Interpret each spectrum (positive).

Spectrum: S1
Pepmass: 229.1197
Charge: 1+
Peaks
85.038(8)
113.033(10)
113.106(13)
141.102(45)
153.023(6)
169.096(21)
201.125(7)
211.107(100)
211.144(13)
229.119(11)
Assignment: Likely formula C10H16N2O4 ([M+H]+, ion C10H17N2O4+). Likely class: Carboxylic acids and derivatives. tR 2.1 min.
Peak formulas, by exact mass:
- 85.038 = C3H5N2O+
- 113.033 = C4H5N2O2+
- 113.106 = C6H13N2+
- 141.102 = C7H13N2O+ (C3H4O3 lost)
- 169.096 = C8H13N2O2+ (C2H4O2 lost)
- 211.107 = C10H15N2O3+ (H2O lost)
- 229.119 = C10H17N2O4+ (precursor)
Possible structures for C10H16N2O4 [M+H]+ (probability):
- CC(C)CC1NC(=O)C(CC(=O)O)NC1=O, p=0.17
- 2-(5-butan-2-yl-3,6-dioxopiperazin-2-yl)acetic acid, CCC(C)C1NC(=O)C(CC(=O)O)NC1=O (in silico), p=0.04
- not listed, p=0.79

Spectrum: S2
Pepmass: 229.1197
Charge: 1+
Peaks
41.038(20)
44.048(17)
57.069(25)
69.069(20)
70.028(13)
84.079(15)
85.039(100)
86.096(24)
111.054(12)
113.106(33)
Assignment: Likely formula C10H16N2O4 ([M+H]+, ion C10H17N2O4+). Likely class: Carboxylic acids and derivatives. tR 2.1 min.
Peak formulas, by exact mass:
- 41.038 = C3H5+
- 44.048 = C2H6N+
- 57.069 = C4H9+
- 69.069 = C5H9+
- 70.028 = C3H4NO+
- 85.039 = C3H5N2O+
- 86.096 = C5H12N+
- 111.054 = C5H7N2O+
- 113.106 = C6H13N2+
Possible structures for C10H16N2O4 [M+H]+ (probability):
- CC(C)CC1NC(=O)C(CC(=O)O)NC1=O, p=0.14
- not listed, p=0.86

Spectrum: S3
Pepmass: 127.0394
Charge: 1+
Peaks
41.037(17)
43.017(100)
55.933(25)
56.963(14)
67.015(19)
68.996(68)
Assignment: Composition C6H7O3+; not identified further. tR 2.2 min.
Peak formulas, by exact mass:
- 43.017 = C2H3O+ (C4H4O2 lost)
- 68.996 = C3HO2+ (C3H6O lost)

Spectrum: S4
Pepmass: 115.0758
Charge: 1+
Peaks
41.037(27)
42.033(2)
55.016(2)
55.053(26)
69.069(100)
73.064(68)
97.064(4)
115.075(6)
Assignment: Likely formula C6H10O2 ([M+H]+, ion C6H11O2+). tR 2.0 min.
Peak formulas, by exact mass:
- 41.037 = C3H5+ (C3H6O2 lost)
- 55.053 = C4H7+ (C2H4O2 lost)
- 69.069 = C5H9+ (CH2O2 lost)
- 73.064 = C4H9O+ (C2H2O lost)
- 97.064 = C6H9O+ (H2O lost)
- 115.075 = C6H11O2+ (precursor)

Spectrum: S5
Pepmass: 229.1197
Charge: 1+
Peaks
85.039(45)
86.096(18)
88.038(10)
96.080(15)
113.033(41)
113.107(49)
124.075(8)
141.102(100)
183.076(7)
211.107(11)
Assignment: Likely formula C10H16N2O4 ([M+H]+, ion C10H17N2O4+). Likely class: Carboxylic acids and derivatives. tR 2.0 min.
Peak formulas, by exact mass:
- 85.039 = C3H5N2O+
- 86.096 = C5H12N+
- 88.038 = C3H6NO2+
- 96.080 = C6H10N+
- 113.033 = C4H5N2O2+
- 113.107 = C6H13N2+
- 124.075 = C7H10NO+
- 141.102 = C7H13N2O+ (C3H4O3 lost)
- 183.076 = C8H11N2O3+ (C2H6O lost)
- 211.107 = C10H15N2O3+ (H2O lost)
Possible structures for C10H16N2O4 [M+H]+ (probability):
- 2-(5-butan-2-yl-3,6-dioxopiperazin-2-yl)acetic acid, CCC(C)C1NC(=O)C(CC(=O)O)NC1=O (in silico), p=0.10
- CC(C)CC1NC(=O)C(CC(=O)O)NC1=O, p=0.09
- not listed, p=0.81

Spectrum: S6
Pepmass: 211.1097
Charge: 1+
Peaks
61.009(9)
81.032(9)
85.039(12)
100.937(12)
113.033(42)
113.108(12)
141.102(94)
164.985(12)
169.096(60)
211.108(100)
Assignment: Composition C10H15N2O3+; not identified further. tR 2.1 min.
Peak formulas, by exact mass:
- 81.032 = C5H5O+
- 85.039 = C3H5N2O+
- 113.033 = C4H5N2O2+ (C6H10O lost)
- 113.108 = C6H13N2+ (C4H2O3 lost)
- 141.102 = C7H13N2O+ (C3H2O2 lost)
- 169.096 = C8H13N2O2+ (C2H2O lost)
- 211.108 = C10H15N2O3+ (precursor)
Possible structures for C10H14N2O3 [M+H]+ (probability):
- 1-acetyl-3-(2-methylpropylidene)piperazine-2,5-dione, CC(=O)N1CC(=O)NC(=CC(C)C)C1=O, p=0.15
- not listed, p=0.85

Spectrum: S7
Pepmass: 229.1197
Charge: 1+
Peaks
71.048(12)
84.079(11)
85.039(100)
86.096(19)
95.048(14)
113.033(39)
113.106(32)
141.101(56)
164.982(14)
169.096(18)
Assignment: Likely formula C10H16N2O4 ([M+H]+, ion C10H17N2O4+). Likely class: Carboxylic acids and derivatives. tR 2.2 min.
Peak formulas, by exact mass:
- 71.048 = C4H7O+
- 85.039 = C3H5N2O+
- 86.096 = C5H12N+
- 95.048 = C6H7O+
- 113.033 = C4H5N2O2+
- 113.106 = C6H13N2+
- 141.101 = C7H13N2O+ (C3H4O3 lost)
- 169.096 = C8H13N2O2+ (C2H4O2 lost)
Possible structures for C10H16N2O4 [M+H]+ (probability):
- 2-(5-butan-2-yl-3,6-dioxopiperazin-2-yl)acetic acid, CCC(C)C1NC(=O)C(CC(=O)O)NC1=O (in silico), p=0.10
- CC(C)CC1NC(=O)C(CC(=O)O)NC1=O, p=0.09
- not listed, p=0.81

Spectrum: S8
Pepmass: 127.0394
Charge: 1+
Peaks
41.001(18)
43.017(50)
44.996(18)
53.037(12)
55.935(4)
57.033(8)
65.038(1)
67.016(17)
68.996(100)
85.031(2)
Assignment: Composition C6H7O3+; not identified further. tR 2.1 min.
Peak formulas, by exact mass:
- 41.001 = C2HO+ (C4H6O2 lost)
- 43.017 = C2H3O+ (C4H4O2 lost)
- 44.996 = CHO2+ (C5H6O lost)
- 53.037 = C4H5+ (C2H2O3 lost)
- 57.033 = C3H5O+ (C3H2O2 lost)
- 67.016 = C4H3O+ (C2H4O2 lost)
- 68.996 = C3HO2+ (C3H6O lost)

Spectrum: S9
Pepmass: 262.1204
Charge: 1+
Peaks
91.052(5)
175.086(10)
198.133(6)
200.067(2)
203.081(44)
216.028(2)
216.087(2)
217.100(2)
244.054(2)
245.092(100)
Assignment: Composition C13H16N3O3+; not identified further. tR 2.1 min.
Peak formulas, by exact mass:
- 175.086 = C10H11N2O+ (C3H5NO2 lost)
- 203.081 = C11H11N2O2+ (C2H5NO lost)
- 245.092 = C13H13N2O3+ (NH3 lost)

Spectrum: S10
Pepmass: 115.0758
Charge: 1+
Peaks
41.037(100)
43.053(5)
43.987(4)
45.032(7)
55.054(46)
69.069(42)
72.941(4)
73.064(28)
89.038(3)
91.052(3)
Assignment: Likely formula C6H10O2 ([M+H]+, ion C6H11O2+). tR 2.0 min.
Peak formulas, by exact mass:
- 41.037 = C3H5+ (C3H6O2 lost)
- 43.053 = C3H7+ (C3H4O2 lost)
- 55.054 = C4H7+ (C2H4O2 lost)
- 69.069 = C5H9+ (CH2O2 lost)
- 73.064 = C4H9O+ (C2H2O lost)

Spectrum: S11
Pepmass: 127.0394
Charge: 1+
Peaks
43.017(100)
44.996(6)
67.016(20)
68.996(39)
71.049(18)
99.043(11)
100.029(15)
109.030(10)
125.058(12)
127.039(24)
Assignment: Composition C6H7O3+; not identified further. Likely class: Pyrans. tR 2.1 min.
Peak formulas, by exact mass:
- 43.017 = C2H3O+ (C4H4O2 lost)
- 44.996 = CHO2+ (C5H6O lost)
- 67.016 = C4H3O+ (C2H4O2 lost)
- 68.996 = C3HO2+ (C3H6O lost)
- 71.049 = C4H7O+ (C2O2 lost)
- 99.043 = C5H7O2+ (CO lost)
- 127.039 = C6H7O3+ (precursor)

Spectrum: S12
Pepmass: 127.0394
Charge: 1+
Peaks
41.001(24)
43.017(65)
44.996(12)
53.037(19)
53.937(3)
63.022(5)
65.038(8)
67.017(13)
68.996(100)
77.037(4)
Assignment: Composition C6H7O3+; not identified further. tR 2.1 min.
Peak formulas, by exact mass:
- 41.001 = C2HO+ (C4H6O2 lost)
- 43.017 = C2H3O+ (C4H4O2 lost)
- 44.996 = CHO2+ (C5H6O lost)
- 53.037 = C4H5+ (C2H2O3 lost)
- 63.022 = C5H3+ (CH2O2 + H2O lost)
- 65.038 = C5H5+ (CH2O3 lost)
- 67.017 = C4H3O+ (C2H4O2 lost)
- 68.996 = C3HO2+ (C3H6O lost)

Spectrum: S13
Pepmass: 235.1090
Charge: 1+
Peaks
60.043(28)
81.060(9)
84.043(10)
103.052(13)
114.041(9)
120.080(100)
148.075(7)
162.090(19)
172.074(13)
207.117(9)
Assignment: Likely formula C12H14N2O3 ([M+H]+, ion C12H15N2O3+). Likely class: Carboxylic acids and derivatives. tR 2.1 min.
Peak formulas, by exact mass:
- 120.080 = C8H10N+
- 148.075 = C9H10NO+ (C3H5NO2 lost)
- 162.090 = C10H12NO+ (C2H3NO2 lost)
- 172.074 = C11H10NO+ (CH5NO2 lost)
Possible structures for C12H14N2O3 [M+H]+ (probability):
- CYCLO(-PHE-SER), O=C1NC(Cc2ccccc2)C(=O)NC1CO, p=0.12
- not listed, p=0.88

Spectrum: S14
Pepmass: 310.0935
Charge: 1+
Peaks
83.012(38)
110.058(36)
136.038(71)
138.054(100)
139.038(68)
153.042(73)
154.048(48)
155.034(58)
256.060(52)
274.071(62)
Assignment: Likely formula C14H15NO7 ([M+H]+, ion C14H16NO7+). Likely class: Benzene and substituted derivatives. tR 2.2 min.
Peak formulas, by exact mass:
- 83.012 = C4H3O2+
- 110.058 = C6H8NO+
- 136.038 = C7H6NO2+
- 138.054 = C7H8NO2+
- 139.038 = C7H7O3+
- 153.042 = C7H7NO3+•
- 154.048 = C7H8NO3+
- 155.034 = C7H7O4+
- 256.060 = C14H10NO4+ (3 H2O lost)
- 274.071 = C14H12NO5+ (2 H2O lost)

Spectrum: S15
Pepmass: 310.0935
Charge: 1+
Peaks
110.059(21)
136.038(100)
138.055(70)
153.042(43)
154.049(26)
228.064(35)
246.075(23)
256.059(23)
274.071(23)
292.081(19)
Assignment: Likely formula C14H15NO7 ([M+H]+, ion C14H16NO7+). Likely class: Benzene and substituted derivatives. tR 2.2 min.
Peak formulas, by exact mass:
- 110.059 = C6H8NO+
- 136.038 = C7H6NO2+
- 138.055 = C7H8NO2+
- 153.042 = C7H7NO3+•
- 154.049 = C7H8NO3+
- 228.064 = C13H10NO3+ (CH6O4 lost)
- 246.075 = C13H12NO4+ (CH2O2 + H2O lost)
- 256.059 = C14H10NO4+ (3 H2O lost)
- 274.071 = C14H12NO5+ (2 H2O lost)
- 292.081 = C14H14NO6+ (H2O lost)

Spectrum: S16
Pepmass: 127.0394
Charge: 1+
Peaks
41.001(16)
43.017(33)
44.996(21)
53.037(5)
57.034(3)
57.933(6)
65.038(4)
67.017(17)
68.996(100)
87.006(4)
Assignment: Composition C6H7O3+; not identified further. tR 2.1 min.
Peak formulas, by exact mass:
- 41.001 = C2HO+ (C4H6O2 lost)
- 43.017 = C2H3O+ (C4H4O2 lost)
- 44.996 = CHO2+ (C5H6O lost)
- 53.037 = C4H5+ (C2H2O3 lost)
- 67.017 = C4H3O+ (C2H4O2 lost)
- 68.996 = C3HO2+ (C3H6O lost)

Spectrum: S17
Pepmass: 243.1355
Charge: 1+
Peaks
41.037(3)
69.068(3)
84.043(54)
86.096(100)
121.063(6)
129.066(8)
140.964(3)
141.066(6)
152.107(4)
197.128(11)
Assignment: Composition C11H19N2O4+; not identified further. Likely class: Carboxylic acids and derivatives. tR 2.3 min.
Peak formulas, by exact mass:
- 84.043 = C4H6NO+
- 86.096 = C5H12N+
- 121.063 = C8H9O+
- 129.066 = C5H9N2O2+
- 141.066 = C6H9N2O2+
- 152.107 = C9H14NO+ (C2H5NO3 lost)
- 197.128 = C10H17N2O2+ (CH2O2 lost)

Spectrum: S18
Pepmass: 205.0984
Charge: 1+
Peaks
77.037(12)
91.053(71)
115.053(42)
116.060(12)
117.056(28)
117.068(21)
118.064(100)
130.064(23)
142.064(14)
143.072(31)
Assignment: Likely formula C11H12N2O2 ([M+H]+, ion C11H13N2O2+). tR 2.0 min.
Peak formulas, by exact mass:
- 77.037 = C6H5+
- 91.053 = C7H7+
- 115.053 = C9H7+ (C2H6N2O2 lost)
- 116.060 = C9H8+•
- 117.056 = C8H7N+•
- 117.068 = C9H9+ (C2H4N2O2 lost)
- 118.064 = C8H8N+ (C3H5NO2 lost)
- 130.064 = C9H8N+ (C2H5NO2 lost)
- 142.064 = C10H8N+ (CH5NO2 lost)
- 143.072 = C10H9N+•
Possible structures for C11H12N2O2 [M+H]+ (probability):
- Tryptophan, NC(Cc1c[nH]c2ccccc12)C(=O)O, p=0.30
- not listed, p=0.70

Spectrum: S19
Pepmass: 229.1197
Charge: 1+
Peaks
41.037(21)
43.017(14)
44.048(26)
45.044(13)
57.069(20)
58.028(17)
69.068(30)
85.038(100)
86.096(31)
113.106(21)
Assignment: Likely formula C10H16N2O4 ([M+H]+, ion C10H17N2O4+). Likely class: Carboxylic acids and derivatives. tR 2.0 min.
Peak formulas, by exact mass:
- 41.037 = C3H5+
- 43.017 = C2H3O+
- 44.048 = C2H6N+
- 57.069 = C4H9+
- 58.028 = C2H4NO+
- 69.068 = C5H9+
- 85.038 = C3H5N2O+
- 86.096 = C5H12N+
- 113.106 = C6H13N2+
Possible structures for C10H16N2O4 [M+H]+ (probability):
- CC(C)CC1NC(=O)C(CC(=O)O)NC1=O, p=0.14
- not listed, p=0.86

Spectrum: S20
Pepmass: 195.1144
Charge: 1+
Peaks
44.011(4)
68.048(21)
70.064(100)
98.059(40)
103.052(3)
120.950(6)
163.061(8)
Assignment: Composition C10H15N2O2+; not identified further. tR 2.0 min.
Peak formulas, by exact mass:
- 68.048 = C4H6N+
- 70.064 = C4H8N+
- 98.059 = C5H8NO+ (C5H7NO lost)

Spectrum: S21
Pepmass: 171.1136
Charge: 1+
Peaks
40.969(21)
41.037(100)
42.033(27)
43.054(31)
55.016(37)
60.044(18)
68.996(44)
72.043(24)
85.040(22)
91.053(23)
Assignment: Likely formula C8H14N2O2 ([M+H]+, ion C8H15N2O2+). tR 2.0 min.
Peak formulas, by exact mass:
- 41.037 = C3H5+
- 42.033 = C2H4N+
- 43.054 = C3H7+
- 55.016 = C3H3O+
- 60.044 = C2H6NO+
- 68.996 = C3HO2+
- 72.043 = C3H6NO+ (C5H9NO lost)
- 85.040 = C3H5N2O+ (C5H10O lost)
- 91.053 = C7H7+ (CH8N2O2 lost)
Possible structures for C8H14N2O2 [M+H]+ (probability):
- 3-(2-methylpropyl)piperazine-2,5-dione, CC(C)CC1NC(=O)CNC1=O, p=0.07
- 6-(2-methylpropyl)-1,3-diazinane-2,4-dione, CC(C)CC1CC(=O)NC(=O)N1, p=0.06
- not listed, p=0.87

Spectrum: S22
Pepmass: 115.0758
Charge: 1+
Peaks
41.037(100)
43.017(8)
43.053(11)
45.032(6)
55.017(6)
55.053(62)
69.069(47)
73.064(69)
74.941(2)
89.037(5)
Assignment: Likely formula C6H10O2 ([M+H]+, ion C6H11O2+). tR 2.0 min.
Peak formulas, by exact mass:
- 41.037 = C3H5+ (C3H6O2 lost)
- 43.017 = C2H3O+ (C4H8O lost)
- 55.017 = C3H3O+ (C3H8O lost)
- 55.053 = C4H7+ (C2H4O2 lost)
- 69.069 = C5H9+ (CH2O2 lost)
- 73.064 = C4H9O+ (C2H2O lost)

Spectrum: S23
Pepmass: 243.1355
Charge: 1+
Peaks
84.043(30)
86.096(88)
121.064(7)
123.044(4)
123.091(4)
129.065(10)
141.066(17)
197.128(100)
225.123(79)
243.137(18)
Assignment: Likely formula C11H18N2O4 ([M+H]+, ion C11H19N2O4+). Likely class: Carboxylic acids and derivatives. tR 2.2 min.
Peak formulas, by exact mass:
- 84.043 = C4H6NO+
- 86.096 = C5H12N+
- 121.064 = C8H9O+
- 129.065 = C5H9N2O2+
- 141.066 = C6H9N2O2+
- 197.128 = C10H17N2O2+ (CH2O2 lost)
- 225.123 = C11H17N2O3+ (H2O lost)
Possible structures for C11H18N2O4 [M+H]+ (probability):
- 3-(5-butan-2-yl-3,6-dioxopiperazin-2-yl)propanoic acid, CCC(C)C1NC(=O)C(CCC(=O)O)NC1=O, p=0.07
- PyroglutamylIsoleucine, CCC(C)C(NC(=O)C1CCC(=O)N1)C(=O)O, p=0.06
- Pyroglutamylleucine, CC(C)CC(NC(=O)C1CCC(=O)N1)C(=O)O, p=0.05
- not listed, p=0.82

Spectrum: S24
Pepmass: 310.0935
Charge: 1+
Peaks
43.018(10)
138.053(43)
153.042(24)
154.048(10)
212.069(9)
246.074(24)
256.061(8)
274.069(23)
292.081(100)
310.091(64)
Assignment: Likely formula C14H15NO7 ([M+H]+, ion C14H16NO7+). Likely class: Benzene and substituted derivatives. tR 2.2 min.
Peak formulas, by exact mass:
- 43.018 = C2H3O+
- 138.053 = C7H8NO2+
- 153.042 = C7H7NO3+•
- 154.048 = C7H8NO3+
- 212.069 = C13H10NO2+ (CH6O5 lost)
- 246.074 = C13H12NO4+ (CH2O2 + H2O lost)
- 274.069 = C14H12NO5+ (2 H2O lost)
- 292.081 = C14H14NO6+ (H2O lost)
- 310.091 = C14H16NO7+ (precursor)

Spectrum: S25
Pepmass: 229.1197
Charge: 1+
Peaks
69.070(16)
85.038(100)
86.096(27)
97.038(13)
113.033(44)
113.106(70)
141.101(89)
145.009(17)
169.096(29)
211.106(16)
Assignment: Likely formula C10H16N2O4 ([M+H]+, ion C10H17N2O4+). Likely class: Carboxylic acids and derivatives. tR 2.1 min.
Peak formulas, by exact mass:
- 69.070 = C5H9+
- 85.038 = C3H5N2O+
- 86.096 = C5H12N+
- 113.106 = C6H13N2+
- 141.101 = C7H13N2O+ (C3H4O3 lost)
- 169.096 = C8H13N2O2+ (C2H4O2 lost)
- 211.106 = C10H15N2O3+ (H2O lost)
Possible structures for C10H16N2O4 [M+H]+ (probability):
- 2-(5-butan-2-yl-3,6-dioxopiperazin-2-yl)acetic acid, CCC(C)C1NC(=O)C(CC(=O)O)NC1=O (in silico), p=0.10
- CC(C)CC1NC(=O)C(CC(=O)O)NC1=O, p=0.09
- not listed, p=0.81

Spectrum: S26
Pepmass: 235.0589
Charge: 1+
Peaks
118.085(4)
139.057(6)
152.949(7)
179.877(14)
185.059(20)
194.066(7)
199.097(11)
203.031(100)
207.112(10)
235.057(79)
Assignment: No confident match or formula. tR 2.2 min.

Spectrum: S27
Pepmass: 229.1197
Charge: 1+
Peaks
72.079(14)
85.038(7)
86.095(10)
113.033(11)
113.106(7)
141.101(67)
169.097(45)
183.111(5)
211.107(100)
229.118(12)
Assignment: Likely formula C10H16N2O4 ([M+H]+, ion C10H17N2O4+). Likely class: Carboxylic acids and derivatives. tR 2.1 min.
Peak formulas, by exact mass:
- 72.079 = C4H10N+
- 85.038 = C3H5N2O+
- 86.095 = C5H12N+
- 113.106 = C6H13N2+
- 141.101 = C7H13N2O+ (C3H4O3 lost)
- 169.097 = C8H13N2O2+ (C2H4O2 lost)
- 183.111 = C9H15N2O2+ (CH2O2 lost)
- 211.107 = C10H15N2O3+ (H2O lost)
- 229.118 = C10H17N2O4+ (precursor)
Possible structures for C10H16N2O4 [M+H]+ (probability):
- CC(C)CC1NC(=O)C(CC(=O)O)NC1=O, p=0.17
- 2-(5-butan-2-yl-3,6-dioxopiperazin-2-yl)acetic acid, CCC(C)C1NC(=O)C(CC(=O)O)NC1=O (in silico), p=0.04
- not listed, p=0.79

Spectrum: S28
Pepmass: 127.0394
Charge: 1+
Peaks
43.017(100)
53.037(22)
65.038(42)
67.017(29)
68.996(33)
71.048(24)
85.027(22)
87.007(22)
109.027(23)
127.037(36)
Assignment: Composition C6H7O3+; not identified further. Likely class: Pyrans. tR 2.1 min.
Peak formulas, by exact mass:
- 43.017 = C2H3O+ (C4H4O2 lost)
- 53.037 = C4H5+ (C2H2O3 lost)
- 65.038 = C5H5+ (CH2O3 lost)
- 67.017 = C4H3O+ (C2H4O2 lost)
- 68.996 = C3HO2+ (C3H6O lost)
- 85.027 = C4H5O2+ (C2H2O lost)
- 87.007 = C3H3O3+ (C3H4 lost)
- 109.027 = C6H5O2+ (H2O lost)
- 127.037 = C6H7O3+ (precursor)

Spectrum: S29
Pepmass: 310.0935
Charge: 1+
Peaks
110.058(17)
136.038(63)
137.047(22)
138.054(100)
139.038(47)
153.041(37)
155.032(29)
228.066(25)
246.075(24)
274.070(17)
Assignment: Likely formula C14H15NO7 ([M+H]+, ion C14H16NO7+). Likely class: Benzene and substituted derivatives. tR 2.2 min.
Peak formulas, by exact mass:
- 110.058 = C6H8NO+
- 136.038 = C7H6NO2+
- 137.047 = C7H7NO2+•
- 138.054 = C7H8NO2+
- 139.038 = C7H7O3+
- 153.041 = C7H7NO3+•
- 155.032 = C7H7O4+
- 246.075 = C13H12NO4+ (CH2O2 + H2O lost)
- 274.070 = C14H12NO5+ (2 H2O lost)

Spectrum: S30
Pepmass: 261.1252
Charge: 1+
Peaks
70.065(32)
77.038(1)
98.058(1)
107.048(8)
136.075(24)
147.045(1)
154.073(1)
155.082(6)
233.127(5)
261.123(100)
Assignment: Neutral formula C14H16N2O3 ([M+H]+); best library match cyclo(tyrosyl-prolyl), SMILES O=C1C(Cc2ccc(O)cc2)N=C(O)C2CCCN12. Belongs to Organic acids and derivatives > Carboxylic acids and derivatives. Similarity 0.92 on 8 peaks. tR 2.3 min.
Peak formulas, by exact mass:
- 70.065 = C4H8N+ pyrrolinium (proline/pyrrolidine immonium)
- 107.048 = C7H7O+ hydroxybenzyl
- 136.075 = C8H10NO+ tyrosine immonium
- 233.127 = C13H17N2O2+ (CO lost)
- 261.123 = C14H17N2O3+ (precursor)

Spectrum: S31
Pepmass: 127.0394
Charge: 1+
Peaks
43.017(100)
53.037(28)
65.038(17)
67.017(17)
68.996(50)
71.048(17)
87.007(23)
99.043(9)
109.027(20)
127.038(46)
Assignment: Composition C6H7O3+; not identified further. Likely class: Pyrans. tR 2.1 min.
Peak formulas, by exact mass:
- 43.017 = C2H3O+ (C4H4O2 lost)
- 53.037 = C4H5+ (C2H2O3 lost)
- 65.038 = C5H5+ (CH2O3 lost)
- 67.017 = C4H3O+ (C2H4O2 lost)
- 68.996 = C3HO2+ (C3H6O lost)
- 71.048 = C4H7O+ (C2O2 lost)
- 87.007 = C3H3O3+ (C3H4 lost)
- 99.043 = C5H7O2+ (CO lost)
- 109.027 = C6H5O2+ (H2O lost)
- 127.038 = C6H7O3+ (precursor)

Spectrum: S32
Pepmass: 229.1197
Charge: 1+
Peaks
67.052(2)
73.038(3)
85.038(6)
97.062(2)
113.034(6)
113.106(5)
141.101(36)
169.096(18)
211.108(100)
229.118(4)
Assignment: Likely formula C10H16N2O4 ([M+H]+, ion C10H17N2O4+). Likely class: Carboxylic acids and derivatives. tR 2.1 min.
Peak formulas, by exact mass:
- 85.038 = C3H5N2O+
- 113.034 = C4H5N2O2+
- 113.106 = C6H13N2+
- 141.101 = C7H13N2O+ (C3H4O3 lost)
- 169.096 = C8H13N2O2+ (C2H4O2 lost)
- 211.108 = C10H15N2O3+ (H2O lost)
- 229.118 = C10H17N2O4+ (precursor)
Possible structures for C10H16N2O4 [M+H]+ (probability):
- CC(C)CC1NC(=O)C(CC(=O)O)NC1=O, p=0.17
- 2-(5-butan-2-yl-3,6-dioxopiperazin-2-yl)acetic acid, CCC(C)C1NC(=O)C(CC(=O)O)NC1=O (in silico), p=0.04
- not listed, p=0.79

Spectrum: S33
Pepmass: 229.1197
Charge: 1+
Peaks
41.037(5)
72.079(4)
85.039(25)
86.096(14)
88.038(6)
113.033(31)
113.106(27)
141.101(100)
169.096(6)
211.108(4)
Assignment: Likely formula C10H16N2O4 ([M+H]+, ion C10H17N2O4+). Likely class: Carboxylic acids and derivatives. tR 2.1 min.
Peak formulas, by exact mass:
- 41.037 = C3H5+
- 85.039 = C3H5N2O+
- 86.096 = C5H12N+
- 88.038 = C3H6NO2+
- 113.033 = C4H5N2O2+
- 113.106 = C6H13N2+
- 141.101 = C7H13N2O+ (C3H4O3 lost)
- 169.096 = C8H13N2O2+ (C2H4O2 lost)
Possible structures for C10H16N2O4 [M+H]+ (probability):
- 2-(5-butan-2-yl-3,6-dioxopiperazin-2-yl)acetic acid, CCC(C)C1NC(=O)C(CC(=O)O)NC1=O (in silico), p=0.10
- CC(C)CC1NC(=O)C(CC(=O)O)NC1=O, p=0.09
- not listed, p=0.81

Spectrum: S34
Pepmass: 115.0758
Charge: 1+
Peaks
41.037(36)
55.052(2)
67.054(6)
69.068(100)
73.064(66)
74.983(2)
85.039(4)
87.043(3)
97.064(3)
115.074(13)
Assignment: Likely formula C6H10O2 ([M+H]+, ion C6H11O2+). Likely class: Lactones. tR 2.0 min.
Peak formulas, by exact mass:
- 41.037 = C3H5+ (C3H6O2 lost)
- 67.054 = C5H7+ (CH4O2 lost)
- 69.068 = C5H9+ (CH2O2 lost)
- 73.064 = C4H9O+ (C2H2O lost)
- 115.074 = C6H11O2+ (precursor)
Possible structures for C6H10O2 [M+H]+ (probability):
- Caprolactone, O=C1CCCCCO1, p=0.38
- 5-Hexanolide, CC1CCCC(=O)O1, p=0.07
- Gamma-Caprolactone, CCC1CCC(=O)O1, p=0.05
- not listed, p=0.50

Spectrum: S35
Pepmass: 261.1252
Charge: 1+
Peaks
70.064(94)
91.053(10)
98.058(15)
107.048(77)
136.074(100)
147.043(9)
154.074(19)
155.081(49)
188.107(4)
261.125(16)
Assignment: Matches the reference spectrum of cyclo(tyrosyl-prolyl). Formula C14H16N2O3, ion [M+H]+, structure O=C1C(Cc2ccc(O)cc2)N=C(O)C2CCCN12. Compound class: Organic acids and derivatives / Carboxylic acids and derivatives. tR 2.3 min.
Peak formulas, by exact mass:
- 70.064 = C4H8N+ pyrrolinium (proline/pyrrolidine immonium)
- 98.058 = C5H8NO+
- 107.048 = C7H7O+ hydroxybenzyl
- 136.074 = C8H10NO+ tyrosine immonium
- 147.043 = C9H7O2+
- 154.074 = C7H10N2O2+•
- 155.081 = C7H11N2O2+ from *C1N=C(O)C2CCCN2C1=O
- 188.107 = C12H14NO+ (C2H3NO2 lost)

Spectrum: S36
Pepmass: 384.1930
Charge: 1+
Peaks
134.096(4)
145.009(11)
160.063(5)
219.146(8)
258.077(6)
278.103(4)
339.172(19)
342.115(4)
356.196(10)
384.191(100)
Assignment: Not annotated. tR 2.0 min.

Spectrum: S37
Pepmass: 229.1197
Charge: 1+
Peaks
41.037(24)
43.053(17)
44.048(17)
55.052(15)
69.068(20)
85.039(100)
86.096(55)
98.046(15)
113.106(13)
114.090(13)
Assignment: Likely formula C10H16N2O4 ([M+H]+, ion C10H17N2O4+). Likely class: Carboxylic acids and derivatives. tR 2.1 min.
Peak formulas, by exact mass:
- 41.037 = C3H5+
- 43.053 = C3H7+
- 44.048 = C2H6N+
- 69.068 = C5H9+
- 85.039 = C3H5N2O+
- 86.096 = C5H12N+
- 113.106 = C6H13N2+
- 114.090 = C6H12NO+
Possible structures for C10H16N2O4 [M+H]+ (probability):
- CC(C)CC1NC(=O)C(CC(=O)O)NC1=O, p=0.14
- not listed, p=0.86

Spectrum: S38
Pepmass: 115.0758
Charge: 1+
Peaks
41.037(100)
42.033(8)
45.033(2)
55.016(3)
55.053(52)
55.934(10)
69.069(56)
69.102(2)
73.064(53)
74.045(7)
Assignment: Likely formula C6H10O2 ([M+H]+, ion C6H11O2+). tR 2.1 min.
Peak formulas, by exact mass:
- 41.037 = C3H5+ (C3H6O2 lost)
- 55.053 = C4H7+ (C2H4O2 lost)
- 69.069 = C5H9+ (CH2O2 lost)
- 73.064 = C4H9O+ (C2H2O lost)

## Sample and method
Organism or sample type: Aspergillus parvulus
Mass spectrometer: 6545 Q-TOF LC/MS
Setting: agar plate screening
Strain: IBT 22039
Medium: malt extract autolysate agar (Oxoid)
Title: Production of fungal quinones - problems and prospects MS data
Tags: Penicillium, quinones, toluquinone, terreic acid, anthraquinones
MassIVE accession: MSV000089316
